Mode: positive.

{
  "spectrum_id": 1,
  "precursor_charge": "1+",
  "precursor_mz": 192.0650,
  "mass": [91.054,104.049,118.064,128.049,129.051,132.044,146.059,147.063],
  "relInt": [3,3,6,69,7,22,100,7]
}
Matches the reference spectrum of (2-oxo-2,3-dihydro-1H-indol-3-yl)acetic acid. Formula C10H9NO3, ion [M+H]+, structure O=C(O)CC1C(O)=Nc2ccccc21. Could also be 2-oxo-1,2,3,4-tetrahydroquinoline-4-carboxylic acid (O=C1CC(C(=O)O)c2ccccc2N1). tR 2.5 min.
Peaks:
  91.054 = C7H7+
  104.049 = C7H6N+ loss of C3H4O3
  118.064 = C8H8N+ loss of C2H2O3
  128.049 = C9H6N+ loss of CH2O2 + H2O
  132.044 = C8H6NO+ loss of C2H4O2
  146.059 = C9H8NO+ loss of CH2O2

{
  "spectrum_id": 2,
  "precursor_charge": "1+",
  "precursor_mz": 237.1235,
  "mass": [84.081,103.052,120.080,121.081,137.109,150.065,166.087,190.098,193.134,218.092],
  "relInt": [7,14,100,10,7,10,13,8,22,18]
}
Ion C12H17N2O3+, likely [M+H]+ of C12H16N2O3; structure open. Likely class: Carboxylic acids and derivatives. Confidence 0.96. tR 0.9 min.
Candidates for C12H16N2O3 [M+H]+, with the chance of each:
  beta-Ala-Phe, NCCC(=O)NC(Cc1ccccc1)C(=O)O 0.23
  Ala-phe, CC(N)C(=O)NC(Cc1ccccc1)C(=O)O 0.07
  something else 0.70

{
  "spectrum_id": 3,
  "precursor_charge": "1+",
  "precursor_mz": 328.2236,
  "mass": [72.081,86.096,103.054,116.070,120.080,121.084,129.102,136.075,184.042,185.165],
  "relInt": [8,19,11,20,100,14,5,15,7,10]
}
Ion C16H30N3O4+, likely [M+H]+ of C16H29N3O4; structure open. Confidence 0.96. tR 2.2 min.
Peaks:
  72.081 = C4H10N+
  86.096 = C5H12N+
  103.054 = C8H7+
  116.070 = C5H10NO2+
  129.102 = C6H13N2O+
  136.075 = C8H10NO+

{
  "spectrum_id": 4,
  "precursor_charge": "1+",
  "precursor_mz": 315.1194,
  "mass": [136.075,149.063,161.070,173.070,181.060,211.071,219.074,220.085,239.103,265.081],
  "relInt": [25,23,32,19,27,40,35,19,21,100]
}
Ion C13H19N2O7+, likely [M+H]+ of C13H18N2O7; structure open. Confidence 0.93. tR 0.9 min.
Peaks:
  136.075 = C8H10NO+
  161.070 = C9H9N2O+
  173.070 = C10H9N2O+
  181.060 = C8H9N2O3+
  211.071 = C9H11N2O4+
  219.074 = C11H11N2O3+ loss of C2H8O4
  265.081 = C12H13N2O5+ loss of CH6O2

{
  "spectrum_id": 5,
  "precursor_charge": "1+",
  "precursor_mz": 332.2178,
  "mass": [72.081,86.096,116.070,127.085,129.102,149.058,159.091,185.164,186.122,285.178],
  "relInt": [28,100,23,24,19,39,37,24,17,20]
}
Ion C15H30N3O5+, likely [M+H]+ of C15H29N3O5; structure open. Confidence 0.98. tR 0.9 min.
Candidates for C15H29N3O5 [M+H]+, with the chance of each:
  Leu-Ser-Ile, CCC(C)C(NC(=O)C(CO)NC(=O)C(N)CC(C)C)C(=O)O 0.06
  Ile-Ser-Ile, CCC(C)C(N)C(=O)NC(CO)C(=O)NC(C(=O)O)C(C)CC 0.03
  Leu-Val-Thr, CC(C)CC(N)C(=O)NC(C(=O)NC(C(=O)O)C(C)O)C(C)C 0.03
  something else 0.88
Peaks:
  72.081 = C4H10N+
  86.096 = C5H12N+
  116.070 = C5H10NO2+
  127.085 = C6H11N2O+
  129.102 = C6H13N2O+
  149.058 = C9H9O2+
  159.091 = C10H11N2+
  185.164 = C10H21N2O+
  186.122 = C8H16N3O2+
  285.178 = C14H25N2O4+ loss of CH5NO

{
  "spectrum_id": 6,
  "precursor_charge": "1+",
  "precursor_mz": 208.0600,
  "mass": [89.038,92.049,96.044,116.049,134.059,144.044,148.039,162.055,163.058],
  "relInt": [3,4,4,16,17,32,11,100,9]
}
Ion C10H10NO4+, likely [M+H]+ of C10H9NO4; structure open. Likely class: Indoles and derivatives. Confidence 1.00. tR 1.5 min.
Candidates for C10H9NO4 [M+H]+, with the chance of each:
  2-(7-hydroxy-2-oxo-1,3-dihydroindol-3-yl)acetic acid, O=C(O)CC1C(=O)Nc2c(O)cccc21 0.14
  2-(6-hydroxy-2-oxo-1,3-dihydroindol-3-yl)acetic acid, O=C(O)CC1C(=O)Nc2cc(O)ccc21 0.05
  2-(5-hydroxy-2-oxo-1,3-dihydroindol-3-yl)acetic acid, O=C(O)CC1C(=O)Nc2ccc(O)cc21 (in silico) 0.03
  something else 0.78
Peaks:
  116.049 = C8H6N+ loss of C2H4O4
  134.059 = C8H8NO+ loss of C2H2O3
  144.044 = C9H6NO+ loss of CH2O2 + H2O
  148.039 = C8H6NO2+ loss of C2H4O2
  162.055 = C9H8NO2+ loss of CH2O2

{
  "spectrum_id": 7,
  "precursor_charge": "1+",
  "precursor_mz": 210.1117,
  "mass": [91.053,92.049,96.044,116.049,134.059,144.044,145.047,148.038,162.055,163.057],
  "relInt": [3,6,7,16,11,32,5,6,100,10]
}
Composition C11H16NO3+; not identified further. Confidence 0.99. tR 1.5 min.
Peaks:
  92.049 = C6H6N+
  96.044 = C5H6NO+
  116.049 = C8H6N+ loss of C3H10O3
  134.059 = C8H8NO+ loss of C3H8O2
  144.044 = C9H6NO+ loss of C2H10O2
  148.038 = C8H6NO2+ loss of C3H10O
  162.055 = C9H8NO2+ loss of C2H8O

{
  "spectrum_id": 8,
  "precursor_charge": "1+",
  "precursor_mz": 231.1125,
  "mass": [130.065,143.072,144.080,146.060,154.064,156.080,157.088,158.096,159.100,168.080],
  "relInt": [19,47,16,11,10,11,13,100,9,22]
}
Neutral formula C13H14N2O2 ([M+H]+); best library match Tetrahydroharman-3-carboxylic acid, SMILES CC1NC(C(=O)O)Cc2c1[nH]c1ccccc21. Isomers are not excluded. tR 1.8 min.
Peaks:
  130.065 = C9H8N+ indolylmethyl (quinolinium)
  143.072 = C10H9N+•
  144.080 = C10H10N+ loss of C3H5NO2
  146.060 = C9H8NO+ loss of C4H7NO
  154.064 = C11H8N+ loss of C2H7NO2
  156.080 = C11H10N+ loss of C2H5NO2
  157.088 = C11H11N+•
  158.096 = C11H12N+ loss of C2H3NO2
  168.080 = C12H10N+ loss of CH5NO2

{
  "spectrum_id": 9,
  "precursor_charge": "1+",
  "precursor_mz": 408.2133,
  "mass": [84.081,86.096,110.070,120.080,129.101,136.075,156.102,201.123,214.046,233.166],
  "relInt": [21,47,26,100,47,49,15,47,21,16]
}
Ion C20H30N3O6+, likely [M+H]+ of C20H29N3O6; structure open. Confidence 0.91. tR 2.5 min.
Peaks:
  84.081 = C5H10N+
  86.096 = C5H12N+
  110.070 = C5H8N3+
  129.101 = C6H13N2O+
  136.075 = C8H10NO+
  156.102 = C8H14NO2+
  201.123 = C9H17N2O3+
  214.046 = C9H10O6+•

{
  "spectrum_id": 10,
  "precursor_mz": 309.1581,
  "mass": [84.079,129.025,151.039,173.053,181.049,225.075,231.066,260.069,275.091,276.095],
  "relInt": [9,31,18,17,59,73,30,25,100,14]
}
Not annotated. tR 1.9 min.

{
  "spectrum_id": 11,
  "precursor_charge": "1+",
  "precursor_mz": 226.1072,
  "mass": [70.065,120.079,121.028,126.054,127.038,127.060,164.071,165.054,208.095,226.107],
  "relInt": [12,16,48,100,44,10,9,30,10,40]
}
Ion C11H16NO4+, likely [M+H]+ of C11H15NO4; structure open. Confidence 0.89. tR 0.7 min.
Peaks:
  70.065 = C4H8N+
  121.028 = C7H5O2+
  126.054 = C6H8NO2+
  127.038 = C6H7O3+ loss of C5H9NO
  165.054 = C9H9O3+ loss of C2H7NO
  208.095 = C11H14NO3+ loss of H2O
  226.107 = C11H16NO4+ (precursor)

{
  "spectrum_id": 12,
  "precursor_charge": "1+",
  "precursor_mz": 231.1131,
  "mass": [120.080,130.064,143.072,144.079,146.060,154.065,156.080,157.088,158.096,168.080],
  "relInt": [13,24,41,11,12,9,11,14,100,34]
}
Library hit: Tetrahydroharman-3-carboxylic acid; C13H14N2O2; [M+H]+; CC1NC(C(=O)O)Cc2c1[nH]c1ccccc21. A positional isomer or stereoisomer could give the same spectrum. tR 2.3 min.
Peaks:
  143.072 = C10H9N+•
  144.079 = C10H10N+ loss of C3H5NO2
  146.060 = C9H8NO+ loss of C4H7NO
  154.065 = C11H8N+ loss of C2H7NO2
  156.080 = C11H10N+ loss of C2H5NO2
  157.088 = C11H11N+•
  158.096 = C11H12N+ loss of C2H3NO2
  168.080 = C12H10N+ loss of CH5NO2

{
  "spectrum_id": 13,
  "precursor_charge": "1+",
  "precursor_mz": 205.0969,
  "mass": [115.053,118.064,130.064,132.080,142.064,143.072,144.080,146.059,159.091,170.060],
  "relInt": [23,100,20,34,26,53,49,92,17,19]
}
Putatively Tryptophan (C11H12N2O2, [M+H]+): NC(Cc1c[nH]c2ccccc12)C(=O)O No standard was run, so an isomer is possible. tR 0.8 min.
Peaks:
  115.053 = C9H7+ loss of C2H6N2O2
  118.064 = C8H8N+ loss of C3H5NO2
  130.064 = C9H8N+ indolylmethyl (quinolinium)
  132.080 = C9H10N+ loss of C2H3NO2
  142.064 = C10H8N+ loss of CH5NO2
  143.072 = C10H9N+•
  144.080 = C10H10N+ loss of CH3NO2
  146.059 = C9H8NO+ loss of C2H5NO
  159.091 = C10H11N2+ tryptophan immonium
  170.060 = C11H8NO+ loss of H2O + NH3

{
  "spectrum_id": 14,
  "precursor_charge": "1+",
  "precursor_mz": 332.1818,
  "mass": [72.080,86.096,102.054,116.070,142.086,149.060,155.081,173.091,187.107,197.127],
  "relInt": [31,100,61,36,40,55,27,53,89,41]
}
Ion C14H26N3O6+, likely [M+H]+ of C14H25N3O6; structure open. Confidence 0.99. tR 1.0 min.
Candidates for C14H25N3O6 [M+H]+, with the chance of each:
  Ala-Glu-Ile, CCC(C)C(NC(=O)C(CCC(=O)O)NC(=O)C(C)N)C(=O)O 0.06
  Glu-Ala-Ile, CCC(C)C(NC(=O)C(C)NC(=O)C(N)CCC(=O)O)C(=O)O 0.04
  Glu-Ala-Leu, CC(C)CC(NC(=O)C(C)NC(=O)C(N)CCC(=O)O)C(=O)O 0.04
  Glu-Ile-Ala, CCC(C)C(NC(=O)C(N)CCC(=O)O)C(=O)NC(C)C(=O)O 0.04
  something else 0.82
Peaks:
  72.080 = C4H10N+
  86.096 = C5H12N+
  102.054 = C4H8NO2+
  116.070 = C5H10NO2+
  142.086 = C7H12NO2+
  149.060 = C9H9O2+
  155.081 = C7H11N2O2+
  173.091 = C7H13N2O3+
  187.107 = C8H15N2O3+
  197.127 = C10H17N2O2+

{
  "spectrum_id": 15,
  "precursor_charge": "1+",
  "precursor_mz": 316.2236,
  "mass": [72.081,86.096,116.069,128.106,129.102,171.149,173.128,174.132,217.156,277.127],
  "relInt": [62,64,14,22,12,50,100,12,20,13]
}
Ion C15H30N3O4+, likely [M+H]+ of C15H29N3O4; structure open. Confidence 0.94. tR 2.0 min.
Peaks:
  72.081 = C4H10N+
  86.096 = C5H12N+
  128.106 = C7H14NO+
  129.102 = C6H13N2O+
  171.149 = C9H19N2O+
  173.128 = C8H17N2O2+
  217.156 = C13H19N3+•

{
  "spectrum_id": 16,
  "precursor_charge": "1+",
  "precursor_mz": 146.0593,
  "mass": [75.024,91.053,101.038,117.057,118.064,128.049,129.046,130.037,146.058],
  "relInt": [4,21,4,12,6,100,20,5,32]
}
Composition C9H8NO+; not identified further. Likely class: Isoquinolines and derivatives. Confidence 1.00. tR 2.5 min.
Peaks:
  91.053 = C7H7+ loss of C2HNO
  101.038 = C8H5+ loss of CH3NO
  117.057 = C8H7N+•
  118.064 = C8H8N+ loss of CO
  128.049 = C9H6N+ loss of H2O
  146.058 = C9H8NO+ (precursor)

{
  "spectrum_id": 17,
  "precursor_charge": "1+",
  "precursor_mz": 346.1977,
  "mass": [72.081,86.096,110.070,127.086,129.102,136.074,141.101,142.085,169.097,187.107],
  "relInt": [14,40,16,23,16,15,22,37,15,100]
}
Ion C15H28N3O6+, likely [M+H]+ of C15H27N3O6; structure open. Confidence 0.97. tR 2.4 min.
Peaks:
  72.081 = C4H10N+
  86.096 = C5H12N+
  110.070 = C5H8N3+
  127.086 = C6H11N2O+
  129.102 = C6H13N2O+
  141.101 = C7H13N2O+
  142.085 = C7H12NO2+
  169.097 = C8H13N2O2+
  187.107 = C8H15N2O3+

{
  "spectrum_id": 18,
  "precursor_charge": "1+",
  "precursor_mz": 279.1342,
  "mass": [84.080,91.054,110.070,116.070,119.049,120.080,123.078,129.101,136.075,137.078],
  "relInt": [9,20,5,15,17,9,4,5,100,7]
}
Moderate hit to tyrosyl-proline, c1cc(CC(N)C(=O)N2CCCC2C(=O)O)ccc1O; C14H18N2O4 as [M+H]+. The formula is firmer than the structure. Belongs to Carboxylic acids and derivatives. tR 0.7 min.
Peaks:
  84.080 = C5H10N+
  91.054 = C7H7+
  116.070 = C5H10NO2+
  119.049 = C8H7O+
  136.075 = C8H10NO+

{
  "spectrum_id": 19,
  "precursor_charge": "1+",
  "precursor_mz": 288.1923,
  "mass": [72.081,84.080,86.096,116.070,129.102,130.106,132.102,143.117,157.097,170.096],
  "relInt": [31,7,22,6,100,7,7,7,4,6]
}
Ion C13H26N3O4+, likely [M+H]+ of C13H25N3O4; structure open. Likely class: Carboxylic acids and derivatives. Confidence 0.95. tR 2.3 min.
Candidates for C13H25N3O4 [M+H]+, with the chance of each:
  Gly-Val-Leu, CC(C)CC(NC(=O)C(NC(=O)CN)C(C)C)C(=O)O 0.32
  Gly-Val-Ile, CCC(C)C(NC(=O)C(NC(=O)CN)C(C)C)C(=O)O 0.07
  something else 0.61
Peaks:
  72.081 = C4H10N+
  84.080 = C5H10N+
  86.096 = C5H12N+
  116.070 = C5H10NO2+
  129.102 = C6H13N2O+
  132.102 = C6H14NO2+
  143.117 = C7H15N2O+
  157.097 = C7H13N2O2+
  170.096 = C12H12N+

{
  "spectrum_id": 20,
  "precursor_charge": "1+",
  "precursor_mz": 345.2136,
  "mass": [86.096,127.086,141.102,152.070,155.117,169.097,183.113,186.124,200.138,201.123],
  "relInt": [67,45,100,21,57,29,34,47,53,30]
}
Ion C15H29N4O5+, likely [M+H]+ of C15H28N4O5; structure open. Confidence 0.98. tR 2.3 min.
Candidates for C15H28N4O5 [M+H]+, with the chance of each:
  Asn-Val-Leu, CC(C)CC(NC(=O)C(NC(=O)C(N)CC(N)=O)C(C)C)C(=O)O 0.19
  Asn-Val-Ile, CCC(C)C(NC(=O)C(NC(=O)C(N)CC(N)=O)C(C)C)C(=O)O 0.05
  something else 0.76
Peaks:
  86.096 = C5H12N+
  127.086 = C6H11N2O+
  141.102 = C7H13N2O+
  152.070 = C8H10NO2+
  155.117 = C8H15N2O+
  169.097 = C8H13N2O2+
  183.113 = C9H15N2O2+
  186.124 = C8H16N3O2+
  200.138 = C9H18N3O2+
  201.123 = C9H17N2O3+

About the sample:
Sample origin: Homo sapiens
MS platform: maXis
Study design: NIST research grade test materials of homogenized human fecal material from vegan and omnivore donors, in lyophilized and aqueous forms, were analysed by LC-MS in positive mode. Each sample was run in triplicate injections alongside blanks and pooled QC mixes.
This injection: material: homogenized human fecal material; method: positive polarity, maXis Q-TOF
Study: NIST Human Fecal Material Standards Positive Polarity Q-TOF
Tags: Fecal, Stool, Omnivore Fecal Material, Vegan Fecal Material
